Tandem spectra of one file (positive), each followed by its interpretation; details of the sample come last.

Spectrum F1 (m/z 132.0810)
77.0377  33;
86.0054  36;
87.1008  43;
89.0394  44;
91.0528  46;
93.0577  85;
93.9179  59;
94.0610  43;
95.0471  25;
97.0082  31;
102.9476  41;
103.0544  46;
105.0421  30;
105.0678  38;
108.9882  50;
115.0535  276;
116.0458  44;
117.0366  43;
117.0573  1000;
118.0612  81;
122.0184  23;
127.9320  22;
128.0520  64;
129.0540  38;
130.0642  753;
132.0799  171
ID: Ion formula C9H10N+; adduct and structure open. May be an in-source fragment. Confidence 1.00. Eluted at 117 s.
Peak assignments: 89.0394 C7H5+ (C2H5N lost); 103.0544 C8H7+ (CH3N lost); 115.0535 C9H7+ (NH3 lost); 117.0573 C8H7N+•; 132.0799 C9H10N+ precursor

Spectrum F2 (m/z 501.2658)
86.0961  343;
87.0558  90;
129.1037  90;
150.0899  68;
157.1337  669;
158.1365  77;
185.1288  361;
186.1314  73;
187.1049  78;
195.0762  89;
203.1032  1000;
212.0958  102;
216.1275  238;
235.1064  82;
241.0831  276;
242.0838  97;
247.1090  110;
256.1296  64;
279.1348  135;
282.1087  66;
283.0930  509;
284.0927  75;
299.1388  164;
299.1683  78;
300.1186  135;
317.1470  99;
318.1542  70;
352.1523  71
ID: Likely formula C21H36N6O8 ([M+H]+, ion C21H37N6O8+). Confidence 0.94. Eluted at 92 s.
Peak assignments: 86.0961 C5H12N+; 87.0558 C3H7N2O+; 157.1337 C8H17N2O+; 185.1288 C9H17N2O2+; 195.0762 C9H11N2O3+; 247.1090 C13H15N2O3+; 256.1296 C11H18N3O4+; 279.1348 C14H19N2O4+; 282.1087 C12H16N3O5+; 283.0930 C12H15N2O6+; 300.1186 C12H18N3O6+; 318.1542 C14H24NO7+ (C7H13N5O lost)

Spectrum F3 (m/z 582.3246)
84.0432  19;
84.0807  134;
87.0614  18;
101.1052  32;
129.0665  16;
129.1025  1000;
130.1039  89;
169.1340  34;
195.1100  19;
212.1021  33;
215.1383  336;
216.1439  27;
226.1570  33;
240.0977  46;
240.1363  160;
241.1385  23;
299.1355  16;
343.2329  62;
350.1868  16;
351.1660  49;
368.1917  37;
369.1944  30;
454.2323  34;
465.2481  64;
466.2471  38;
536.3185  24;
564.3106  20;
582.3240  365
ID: Likely formula C26H43N7O8 ([M+H]+, ion C26H44N7O8+). Confidence 0.97. Eluted at 114 s.
Peak assignments: 84.0807 C5H10N+; 129.1025 C6H13N2O+; 215.1383 C10H19N2O3+; 240.0977 C10H14N3O4+; 343.2329 C16H31N4O4+; 351.1660 C16H23N4O5+; 582.3240 C26H44N7O8+ precursor

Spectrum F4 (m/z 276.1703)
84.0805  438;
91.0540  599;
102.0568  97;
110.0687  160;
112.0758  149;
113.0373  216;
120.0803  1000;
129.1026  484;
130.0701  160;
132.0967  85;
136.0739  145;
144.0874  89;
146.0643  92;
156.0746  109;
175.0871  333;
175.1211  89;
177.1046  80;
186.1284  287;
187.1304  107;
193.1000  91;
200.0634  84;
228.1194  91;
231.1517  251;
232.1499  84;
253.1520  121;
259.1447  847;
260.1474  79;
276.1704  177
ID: Ion formula C15H22N3O2+; adduct and structure open. Confidence 1.00. Eluted at 85 s.
Peak assignments: 84.0805 C5H10N+ (C10H12N2O2 lost); 91.0540 C7H7+ (C8H15N3O2 lost); 112.0758 C6H10NO+ (C9H12N2O lost); 120.0803 C8H10N+ (C7H12N2O2 lost); 129.1026 C6H13N2O+ (C9H9NO lost); 175.0871 C10H11N2O+ (C5H11NO lost); 186.1284 C13H16N+ (C2H6N2O2 lost); 259.1447 C15H19N2O2+ (NH3 lost); 276.1704 C15H22N3O2+ precursor
Possible structures for C15H21N3O2 [M+H]+ (probability): 0.41 3-(4-aminobutyl)-6-benzylpiperazine-2,5-dione, NCCCCC1NC(=O)C(Cc2ccccc2)NC1=O; 0.59 something else

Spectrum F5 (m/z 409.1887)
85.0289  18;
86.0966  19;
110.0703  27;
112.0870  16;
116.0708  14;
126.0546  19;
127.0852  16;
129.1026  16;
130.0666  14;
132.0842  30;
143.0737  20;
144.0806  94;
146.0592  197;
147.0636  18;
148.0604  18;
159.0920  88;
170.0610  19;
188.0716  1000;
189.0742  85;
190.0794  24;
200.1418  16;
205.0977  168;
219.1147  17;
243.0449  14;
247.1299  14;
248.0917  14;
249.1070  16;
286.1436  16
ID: Ion formula C22H25N4O4+; adduct and structure open. Confidence 0.99. Eluted at 120 s.
Peak assignments: 144.0806 C10H10N+; 146.0592 C9H8NO+; 159.0920 C10H11N2+; 188.0716 C11H10NO2+; 205.0977 C11H13N2O2+
Possible structures for C11H12N2O2 [2M+H]+ (probability): 0.30 Tryptophan, NC(Cc1c[nH]c2ccccc12)C(=O)O; 0.70 something else

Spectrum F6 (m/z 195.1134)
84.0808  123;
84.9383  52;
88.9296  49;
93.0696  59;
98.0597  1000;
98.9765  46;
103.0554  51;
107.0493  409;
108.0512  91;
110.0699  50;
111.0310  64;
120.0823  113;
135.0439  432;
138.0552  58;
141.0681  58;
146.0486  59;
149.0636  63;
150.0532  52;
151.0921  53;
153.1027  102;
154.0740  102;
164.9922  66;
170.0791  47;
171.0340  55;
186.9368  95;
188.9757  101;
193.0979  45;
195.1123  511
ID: Ion formula C10H15N2O2+; adduct and structure open. Confidence 0.90. Eluted at 127 s.
Peak assignments: 84.0808 C5H10N+ (C5H5NO2 lost); 93.0696 C7H9+ (C3H6N2O2 lost); 98.0597 C5H8NO+ (C5H7NO lost); 107.0493 C7H7O+ (C3H8N2O lost); 135.0439 C8H7O2+ (C2H8N2 lost); 138.0552 C7H8NO2+ (C3H7N lost); 153.1027 C8H13N2O+ (C2H2O lost); 154.0740 C7H10N2O2+•; 195.1123 C10H15N2O2+ precursor

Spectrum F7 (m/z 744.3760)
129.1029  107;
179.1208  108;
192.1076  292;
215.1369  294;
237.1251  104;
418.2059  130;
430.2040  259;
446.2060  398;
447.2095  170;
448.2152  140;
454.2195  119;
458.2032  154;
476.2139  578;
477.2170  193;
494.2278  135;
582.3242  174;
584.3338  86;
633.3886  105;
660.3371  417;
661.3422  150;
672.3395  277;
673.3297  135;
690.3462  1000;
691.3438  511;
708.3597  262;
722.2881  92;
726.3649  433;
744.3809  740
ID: Level 4: C45H53F3NO3P | [M+H]+. Eluted at 118 s.
Peak assignments: 672.3395 C41H49F2NO3P+ (C4H5F lost); 691.3438 C41H49F3NO3P+•; 744.3809 C45H54F3NO3P+ precursor

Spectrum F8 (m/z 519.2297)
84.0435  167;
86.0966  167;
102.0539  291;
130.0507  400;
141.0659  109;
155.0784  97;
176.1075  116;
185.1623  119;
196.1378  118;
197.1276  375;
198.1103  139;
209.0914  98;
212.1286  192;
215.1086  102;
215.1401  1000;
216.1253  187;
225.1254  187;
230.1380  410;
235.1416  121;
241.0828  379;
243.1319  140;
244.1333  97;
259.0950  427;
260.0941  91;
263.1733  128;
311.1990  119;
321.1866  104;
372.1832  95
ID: Likely formula C21H34N4O11 ([M+H]+, ion C21H35N4O11+). Confidence 0.92. Eluted at 104 s.
Peak assignments: 84.0435 C4H6NO+; 86.0966 C5H12N+; 130.0507 C5H8NO3+; 141.0659 C6H9N2O2+; 176.1075 C11H14NO+; 197.1276 C10H17N2O2+; 198.1103 C8H14N4O2+•; 209.0914 C10H13N2O3+; 212.1286 C11H18NO3+; 215.1401 C10H19N2O3+; 216.1253 C13H16N2O+•; 225.1254 C14H15N3+•; 230.1380 C11H20NO4+; 241.0828 C10H13N2O5+; 244.1333 C15H18NO2+; 311.1990 C19H25N3O+•
Possible structures for C21H34N4O11 [M+H]+ (probability): 0.09 CC(C)CC(NC(=O)C(N)CCC(=O)O)C(=O)NC(CCC(=O)O)C(=O)NC(CCC(=O)O)C(=O)O (in silico); 0.04 CCC(C)C(NC(=O)C(N)CCC(=O)O)C(=O)NC(CCC(=O)O)C(=O)NC(CCC(=O)O)C(=O)O (in silico); 0.87 something else

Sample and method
Organism or sample type: Cutibacterium acnes
Acquired on: maXis
Preparation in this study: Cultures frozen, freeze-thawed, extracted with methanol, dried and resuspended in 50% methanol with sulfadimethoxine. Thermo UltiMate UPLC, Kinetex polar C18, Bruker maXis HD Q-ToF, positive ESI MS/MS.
This injection: extract: methanol; method: polar C18 reverse phase, positive ESI, maXis Q-ToF; strain: Propionibacterium acnes HL020PA1; medium: reinforced clostridial medium with bile salts; material: bacterial culture; time: 72 h anaerobic incubation
Dataset: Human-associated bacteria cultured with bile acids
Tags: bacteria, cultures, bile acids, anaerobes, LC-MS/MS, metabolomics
